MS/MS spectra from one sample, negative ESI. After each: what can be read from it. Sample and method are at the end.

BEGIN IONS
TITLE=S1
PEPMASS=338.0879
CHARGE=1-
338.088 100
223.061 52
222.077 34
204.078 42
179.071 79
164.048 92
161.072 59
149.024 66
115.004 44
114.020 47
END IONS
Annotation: C15H16NO8-; most likely C15H17NO8 as [M-H]-. No structure assigned. Energy setting: 27.5.
Annotated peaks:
  m/z 338.088 C15H16NO8- (precursor)
  m/z 223.061 C11H11O5-
  m/z 222.077 C11H12NO4-
  m/z 179.071 C10H11O3-
  m/z 164.048 C9H8O3-•
  m/z 149.024 C8H5O3-
  m/z 115.004 C4H3O4-
  m/z 114.020 C4H4NO3-
Possible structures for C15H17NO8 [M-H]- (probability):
  COc1cc(C=CC(=O)NC(CC(=O)O)C(=O)O)cc(OC)c1O (in silico), p=0.12
  none of these, p=0.88

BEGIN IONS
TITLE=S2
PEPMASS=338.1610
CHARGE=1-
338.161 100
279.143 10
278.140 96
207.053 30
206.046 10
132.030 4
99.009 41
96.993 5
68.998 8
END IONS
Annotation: The ion is C17H24NO6-. Energy setting: 27.5.
Annotated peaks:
  m/z 338.161 C17H24NO6- (precursor)
  m/z 278.140 C15H20NO4-
  m/z 207.053 C10H9NO4-•
  m/z 206.046 C10H8NO4-
  m/z 132.030 C4H6NO4-
  m/z 99.009 C4H3O3-
  m/z 96.993 C4HO3-
  m/z 68.998 C3HO2-

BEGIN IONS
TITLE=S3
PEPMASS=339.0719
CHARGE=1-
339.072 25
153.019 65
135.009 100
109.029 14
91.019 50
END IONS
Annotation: C15H15O9-; most likely C15H16O9 as [M-H]-. No structure assigned. Energy setting: 27.5.
Annotated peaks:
  m/z 339.072 C15H15O9- (precursor)
  m/z 153.019 C7H5O4-
  m/z 109.029 C6H5O2-

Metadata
Organism listed for the study: Saraca dives
Acquired on: Q Exactive
Project: Reference metabolome of Saraca dives, several tissues, redundant spectra removed
